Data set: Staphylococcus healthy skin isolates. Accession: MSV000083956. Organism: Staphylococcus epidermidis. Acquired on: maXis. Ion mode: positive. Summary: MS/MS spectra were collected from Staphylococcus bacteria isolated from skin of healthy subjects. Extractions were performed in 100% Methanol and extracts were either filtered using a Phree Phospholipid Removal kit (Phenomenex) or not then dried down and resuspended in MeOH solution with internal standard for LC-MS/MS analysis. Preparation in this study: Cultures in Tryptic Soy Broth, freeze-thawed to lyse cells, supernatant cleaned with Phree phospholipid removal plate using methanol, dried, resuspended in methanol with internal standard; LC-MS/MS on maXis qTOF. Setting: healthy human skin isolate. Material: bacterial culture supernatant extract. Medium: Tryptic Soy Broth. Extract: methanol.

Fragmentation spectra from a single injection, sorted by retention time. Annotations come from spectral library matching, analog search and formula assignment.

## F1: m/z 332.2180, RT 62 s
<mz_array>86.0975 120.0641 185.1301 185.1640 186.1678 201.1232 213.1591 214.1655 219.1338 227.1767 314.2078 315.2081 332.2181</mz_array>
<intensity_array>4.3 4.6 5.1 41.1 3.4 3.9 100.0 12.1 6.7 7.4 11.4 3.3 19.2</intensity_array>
<annotation>"C5H12N+" "C4H10NO3+" "" "C10H21N2O+" "" "" "C11H21N2O2+" "" "C9H19N2O4+" "C12H23N2O2+" "C15H28N3O4+ (H2O lost)" "" "precursor"</annotation>
Result: C15H30N3O5+; most likely C15H29N3O5 as [M+H]+. No structure assigned. (p = 1.00).
Chance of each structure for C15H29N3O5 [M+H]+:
  Ile-Val-Thr, CCC(C)C(N)C(=O)NC(C(=O)NC(C(=O)O)C(C)O)C(C)C 7%
  Leu-Val-Thr, CC(C)CC(N)C(=O)NC(C(=O)NC(C(=O)O)C(C)O)C(C)C 6%
  none of these 87%

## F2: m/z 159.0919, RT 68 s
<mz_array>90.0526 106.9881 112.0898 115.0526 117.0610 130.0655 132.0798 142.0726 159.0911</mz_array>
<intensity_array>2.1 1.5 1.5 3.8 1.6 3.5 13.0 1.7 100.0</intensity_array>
<annotation>"" "" "" "C9H7+ (CH4N2 lost)" "" "C9H8N+ (CH3N lost)" "C9H10N+ (HCN lost)" "" "precursor"</annotation>
Result: C10H11N2+; most likely C10H10N2 as [M+H]+. No structure assigned. (p = 0.96)

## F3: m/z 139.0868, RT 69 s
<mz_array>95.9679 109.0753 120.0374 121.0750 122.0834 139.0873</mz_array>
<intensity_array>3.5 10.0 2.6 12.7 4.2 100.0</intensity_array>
<annotation>"" "C6H9N2+ (CH2O lost)" "" "C7H9N2+ (H2O lost)" "" "precursor"</annotation>
Result: C7H11N2O+; most likely C7H10N2O as [M+H]+. No structure assigned. (p = 0.91).
Chance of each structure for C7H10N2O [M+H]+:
  3-(2-methyl-1H-imidazol-5-yl)prop-2-en-1-ol, Cc1ncc(C=CCO)[nH]1 40%
  3-(1H-imidazol-2-yl)but-3-en-1-ol, C=C(CCO)c1ncc[nH]1 5%
  [(2-methyl-3-pyridinyl)amino]methanol, Cc1ncccc1NCO 5%
  none of these 50%

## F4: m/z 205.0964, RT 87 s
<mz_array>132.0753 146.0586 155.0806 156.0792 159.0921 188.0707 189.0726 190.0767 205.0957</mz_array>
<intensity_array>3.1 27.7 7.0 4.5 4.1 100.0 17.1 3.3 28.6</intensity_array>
<annotation>"" "C9H8NO+ (C2H5NO lost)" "C7H11N2O2+ (C4H2 lost)" "" "C10H11N2+ (CH2O2 lost)" "C11H10NO2+ (NH3 lost)" "" "" "precursor"</annotation>
Result: Composition C11H13N2O2+; not identified further. (p = 1.00)

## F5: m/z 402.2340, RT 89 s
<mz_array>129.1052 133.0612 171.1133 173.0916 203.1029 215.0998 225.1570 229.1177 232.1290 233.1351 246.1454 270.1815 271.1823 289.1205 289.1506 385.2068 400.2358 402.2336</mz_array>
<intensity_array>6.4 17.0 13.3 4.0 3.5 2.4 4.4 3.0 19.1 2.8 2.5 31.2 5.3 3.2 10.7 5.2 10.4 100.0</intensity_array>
<annotation>"" "C4H9N2O3+" "C8H15N2O2+" "C7H13N2O3+" "C8H15N2O4+" "" "" "C10H17N2O4+" "C9H18N3O4+" "" "C10H20N3O4+" "C13H24N3O3+" "" "" "C11H21N4O5+" "C17H29N4O6+ (NH3 lost)" "" "precursor"</annotation>
Result: C17H32N5O6+; most likely C17H31N5O6 as [M+H]+. No structure assigned. Class: Polypeptides. (p = 0.96).
Chance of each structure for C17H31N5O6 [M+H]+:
  CCC(C)C(N)C(=O)NCC(=O)NC(C(=O)NC(CC(N)=O)C(=O)O)C(C)C (in silico) 7%
  CC(C)CC(N)C(=O)NCC(=O)NC(C(=O)NC(CC(N)=O)C(=O)O)C(C)C (in silico) 5%
  none of these 88%

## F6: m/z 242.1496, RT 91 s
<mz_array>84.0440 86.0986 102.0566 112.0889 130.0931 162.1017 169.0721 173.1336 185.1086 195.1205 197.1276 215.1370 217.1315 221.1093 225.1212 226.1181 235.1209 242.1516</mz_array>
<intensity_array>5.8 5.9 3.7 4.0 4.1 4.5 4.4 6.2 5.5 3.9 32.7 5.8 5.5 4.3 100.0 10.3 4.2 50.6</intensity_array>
<annotation>"C4H6NO+" "" "" "" "" "C9H12N3+ (C2H8O3 lost)" "" "" "" "" "C10H17N2O2+ (CH3NO lost)" "C10H19N2O3+ (HCN lost)" "" "" "C11H17N2O3+ (NH3 lost)" "C10H16N3O3+ (CH4 lost)" "" "precursor"</annotation>
Result: Tentative composition C11H20N3O3+. (p = 0.86)

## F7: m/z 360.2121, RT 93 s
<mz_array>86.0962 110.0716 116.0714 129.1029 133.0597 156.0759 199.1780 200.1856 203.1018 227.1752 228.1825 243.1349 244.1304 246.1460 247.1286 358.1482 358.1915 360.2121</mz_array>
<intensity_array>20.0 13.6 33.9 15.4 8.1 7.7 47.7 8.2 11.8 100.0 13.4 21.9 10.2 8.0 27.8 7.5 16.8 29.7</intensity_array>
<annotation>"C5H12N+" "C5H8N3+" "C5H10NO2+" "C6H13N2O+" "C4H9N2O3+" "C6H10N3O2+" "C11H23N2O+" "" "C8H15N2O4+" "C12H23N2O2+" "" "C11H19N2O4+" "" "" "C10H19N2O5+" "" "" "precursor"</annotation>
Result: C16H30N3O6+; most likely C16H29N3O6 as [M+H]+. No structure assigned. (p = 0.95).
Chance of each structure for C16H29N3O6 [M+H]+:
  Leu-Leu-Asp, CC(C)CC(N)C(=O)NC(CC(C)C)C(=O)NC(CC(=O)O)C(=O)O 11%
  Ile-Ile-Asp, CCC(C)C(N)C(=O)NC(C(=O)NC(CC(=O)O)C(=O)O)C(C)CC 10%
  Leu-Ile-Asp, CCC(C)C(NC(=O)C(N)CC(C)C)C(=O)NC(CC(=O)O)C(=O)O 10%
  Ile-Leu-Asp, CCC(C)C(N)C(=O)NC(CC(C)C)C(=O)NC(CC(=O)O)C(=O)O 10%
  none of these 59%

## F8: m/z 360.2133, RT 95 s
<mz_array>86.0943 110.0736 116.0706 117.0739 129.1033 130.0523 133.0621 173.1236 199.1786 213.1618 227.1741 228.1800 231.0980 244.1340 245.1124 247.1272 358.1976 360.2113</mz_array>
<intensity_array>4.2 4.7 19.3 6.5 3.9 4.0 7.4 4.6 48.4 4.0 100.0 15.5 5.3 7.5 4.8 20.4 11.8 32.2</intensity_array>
<annotation>"" "" "C5H10NO2+" "" "" "" "C4H9N2O3+" "" "C11H23N2O+" "C11H21N2O2+" "C12H23N2O2+" "" "C9H15N2O5+" "C15H18NO2+" "C10H17N2O5+" "C10H19N2O5+" "" "precursor"</annotation>
Result: C16H30N3O6+; most likely C16H29N3O6 as [M+H]+. No structure assigned. (p = 0.96).
Chance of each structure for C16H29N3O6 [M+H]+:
  Leu-Leu-Asp, CC(C)CC(N)C(=O)NC(CC(C)C)C(=O)NC(CC(=O)O)C(=O)O 11%
  Ile-Ile-Asp, CCC(C)C(N)C(=O)NC(C(=O)NC(CC(=O)O)C(=O)O)C(C)CC 10%
  Leu-Ile-Asp, CCC(C)C(NC(=O)C(N)CC(C)C)C(=O)NC(CC(=O)O)C(=O)O 10%
  Ile-Leu-Asp, CCC(C)C(N)C(=O)NC(CC(C)C)C(=O)NC(CC(=O)O)C(=O)O 10%
  none of these 59%

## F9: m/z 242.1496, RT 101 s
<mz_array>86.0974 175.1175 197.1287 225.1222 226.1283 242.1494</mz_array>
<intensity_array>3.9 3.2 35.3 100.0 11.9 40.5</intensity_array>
<annotation>"" "" "C10H17N2O2+ (CH3NO lost)" "C11H17N2O3+ (NH3 lost)" "" "precursor"</annotation>
Result: Composition C11H20N3O3+; not identified further. Class: Carboxylic acids and derivatives. (p = 0.99)

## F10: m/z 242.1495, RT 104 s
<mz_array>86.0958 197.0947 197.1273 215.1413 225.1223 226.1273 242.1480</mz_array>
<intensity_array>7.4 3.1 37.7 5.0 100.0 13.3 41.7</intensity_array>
<annotation>"C5H12N+" "" "C10H17N2O2+ (CH3NO lost)" "C10H19N2O3+ (HCN lost)" "C11H17N2O3+ (NH3 lost)" "" "precursor"</annotation>
Result: Composition C11H20N3O3+; not identified further. (p = 0.99)

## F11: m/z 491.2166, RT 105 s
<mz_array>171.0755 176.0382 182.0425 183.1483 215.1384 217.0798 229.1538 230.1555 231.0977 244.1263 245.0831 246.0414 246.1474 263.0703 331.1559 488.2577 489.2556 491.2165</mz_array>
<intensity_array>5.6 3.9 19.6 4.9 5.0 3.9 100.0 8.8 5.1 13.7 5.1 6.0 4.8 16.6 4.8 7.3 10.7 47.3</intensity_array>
<annotation>"C7H11N2O3+" "" "" "C10H19N2O+" "C10H19N2O3+" "" "C11H21N2O3+" "" "C9H15N2O5+" "C10H18N3O4+" "" "" "" "" "" "" "" "precursor"</annotation>
Result: C20H35N4O8S+; most likely C20H34N4O8S as [M+H]+. No structure assigned. Class: Polypeptides. (p = 0.92).
Chance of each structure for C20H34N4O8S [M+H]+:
  CC(C)CC(NC(=O)C1CCCN1C(=O)C(CC(=O)O)NC(=O)C(N)CCS(C)=O)C(=O)O (in silico) 6%
  CCC(C)C(NC(=O)C1CCCN1C(=O)C(CCS(C)=O)NC(=O)C(N)CC(=O)O)C(=O)O (in silico) 5%
  none of these 89%

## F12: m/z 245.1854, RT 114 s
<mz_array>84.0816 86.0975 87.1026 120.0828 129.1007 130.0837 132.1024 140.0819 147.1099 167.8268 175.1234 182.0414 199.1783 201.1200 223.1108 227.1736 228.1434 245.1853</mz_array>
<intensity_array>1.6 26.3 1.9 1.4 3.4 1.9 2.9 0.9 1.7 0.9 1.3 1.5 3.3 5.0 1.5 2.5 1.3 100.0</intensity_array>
<annotation>"" "C5H12N+" "" "" "" "" "C6H14NO2+" "" "" "" "" "" "C11H23N2O+ (CH2O2 lost)" "" "" "C12H23N2O2+ (H2O lost)" "" "precursor"</annotation>
Result: Level 3: C12H24N2O3 | [M+H]+ | Leucylleucine or isomer | CC(C)CC(N)C(=O)NC(CC(C)C)C(=O)O The spectrum does not separate it from H-Leu-Ile-OH (CCC(C)C(NC(=O)C(N)CC(C)C)C(=O)O).

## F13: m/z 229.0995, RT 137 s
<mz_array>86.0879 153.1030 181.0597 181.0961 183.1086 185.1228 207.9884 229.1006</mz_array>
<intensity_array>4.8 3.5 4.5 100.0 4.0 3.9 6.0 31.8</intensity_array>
<annotation>"" "" "" "C9H13N2O2+ (CH4S lost)" "" "" "" "precursor"</annotation>
Result: C10H17N2O2S+; most likely C10H16N2O2S as [M+H]+. No structure assigned. Class: Carboxylic acids and derivatives. (p = 0.94).
Chance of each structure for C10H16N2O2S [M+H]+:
  cyclo(methionylpropyl), CSCCC1NC(=O)C2CCCN2C1=O 47%
  none of these 53%

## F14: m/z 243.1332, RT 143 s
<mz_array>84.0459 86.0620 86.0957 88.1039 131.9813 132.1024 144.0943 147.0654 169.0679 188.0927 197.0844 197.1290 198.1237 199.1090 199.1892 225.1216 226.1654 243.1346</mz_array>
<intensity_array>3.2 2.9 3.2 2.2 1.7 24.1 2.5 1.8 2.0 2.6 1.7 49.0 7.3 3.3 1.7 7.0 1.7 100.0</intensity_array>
<annotation>"C4H6NO+" "" "C5H12N+" "" "" "C6H14NO2+" "" "" "" "C8H14NO4+ (C3H5N lost)" "" "C10H17N2O2+ (CH2O2 lost)" "" "C9H15N2O3+ (C2H4O lost)" "" "C11H17N2O3+ (H2O lost)" "" "precursor"</annotation>
Result: Composition C11H19N2O4+; not identified further. Class: Carboxylic acids and derivatives. (p = 1.00)

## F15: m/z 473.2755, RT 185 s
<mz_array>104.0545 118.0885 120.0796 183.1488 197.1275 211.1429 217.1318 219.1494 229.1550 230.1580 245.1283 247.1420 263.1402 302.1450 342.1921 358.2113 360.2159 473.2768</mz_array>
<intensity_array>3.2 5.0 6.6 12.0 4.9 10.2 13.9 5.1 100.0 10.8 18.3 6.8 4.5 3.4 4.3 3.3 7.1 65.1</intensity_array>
<annotation>"" "" "C8H10N+" "C10H19N2O+" "C10H17N2O2+" "C11H19N2O2+" "C13H17N2O+" "C13H19N2O+" "C11H21N2O3+" "" "C14H17N2O2+" "" "" "" "" "" "C21H30NO4+" "precursor"</annotation>
Result: C25H37N4O5+; most likely C25H36N4O5 as [M+H]+. No structure assigned. (p = 0.94).
Chance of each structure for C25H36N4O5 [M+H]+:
  CCC(C)C(NC(=O)C1CCCN1C(=O)C(Cc1ccccc1)NC(=O)C1CCCN1)C(=O)O (in silico) 19%
  CC(C)CC(NC(=O)C1CCCN1C(=O)C(Cc1ccccc1)NC(=O)C1CCCN1)C(=O)O (in silico) 3%
  none of these 78%

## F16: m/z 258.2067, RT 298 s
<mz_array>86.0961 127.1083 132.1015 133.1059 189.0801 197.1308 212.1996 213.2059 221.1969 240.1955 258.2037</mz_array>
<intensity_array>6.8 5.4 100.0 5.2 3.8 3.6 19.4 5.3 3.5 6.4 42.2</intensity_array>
<annotation>"C5H12N+" "" "C6H14NO2+" "" "" "" "C13H26NO+ (CH2O2 lost)" "" "" "C14H26NO2+ (H2O lost)" "precursor"</annotation>
Result: C14H28NO3+; most likely C14H27NO3 as [M+H]+. No structure assigned. (p = 0.94).
Chance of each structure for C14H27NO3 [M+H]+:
  Leu-C8:0, CCCCCCCC(=O)NC(CC(C)C)C(=O)O 14%
  3-methyl-2-(octanoylamino)pentanoic acid, CCCCCCCC(=O)NC(C(=O)O)C(C)CC (in silico) 6%
  none of these 80%

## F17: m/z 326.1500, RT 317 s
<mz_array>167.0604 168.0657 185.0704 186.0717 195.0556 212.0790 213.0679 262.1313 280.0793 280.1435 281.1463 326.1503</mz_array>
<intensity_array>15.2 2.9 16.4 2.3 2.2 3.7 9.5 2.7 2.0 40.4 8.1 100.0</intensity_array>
<annotation>"C11H7N2+" "" "C11H9N2O+" "" "C12H7N2O+" "C12H10N3O+" "" "" "" "C17H18N3O+ (CH2O2 lost)" "" "precursor"</annotation>
Result: C18H20N3O3+; most likely C18H19N3O3 as [M+H]+. No structure assigned. (p = 0.98).
Chance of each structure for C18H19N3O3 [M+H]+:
  CCC(C)C(NC(=O)c1cc2c(cn1)[nH]c1ccccc12)C(=O)O 12%
  CCC(C)C(NC(=O)c1nccc2c1[nH]c1ccccc12)C(=O)O (in silico) 9%
  CC(C)CC(NC(=O)c1cc2c(cn1)[nH]c1ccccc12)C(=O)O 5%
  none of these 74%

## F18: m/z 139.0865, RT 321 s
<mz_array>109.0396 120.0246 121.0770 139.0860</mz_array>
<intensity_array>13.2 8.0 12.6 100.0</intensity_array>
<annotation>"C5H5N2O+ (C2H6 lost)" "" "C7H9N2+ (H2O lost)" "precursor"</annotation>
Result: C7H11N2O+; most likely C7H10N2O as [M+H]+. No structure assigned. (p = 0.90).
Chance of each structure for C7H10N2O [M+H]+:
  5,6-diaminobicyclo[2.2.1]hepta-2,4-dien-1-ol, NC1=C2C=CC(O)(C2)C1N 26%
  (5-cyclopropyl-1H-imidazol-2-yl)methanol, OCc1ncc(C2CC2)[nH]1 9%
  1-pyrimidin-5-ylpropan-1-ol, CCC(O)c1cncnc1 4%
  none of these 61%

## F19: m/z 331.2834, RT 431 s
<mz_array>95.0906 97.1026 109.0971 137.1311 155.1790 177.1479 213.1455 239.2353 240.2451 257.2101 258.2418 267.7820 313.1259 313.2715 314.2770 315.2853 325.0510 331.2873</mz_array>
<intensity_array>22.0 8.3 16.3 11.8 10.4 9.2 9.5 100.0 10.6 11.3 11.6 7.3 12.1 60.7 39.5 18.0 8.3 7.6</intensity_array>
<annotation>"" "C7H13+" "" "C10H17+" "C11H23+" "C9H21O3+" "" "C16H31O+ (C3H8O3 lost)" "" "C15H29O3+ (C4H10O lost)" "" "" "" "C19H37O3+ (H2O lost)" "" "" "" "precursor"</annotation>
Result: C19H39O4+; most likely C19H38O4 as [M+H]+. No structure assigned. (p = 0.96)
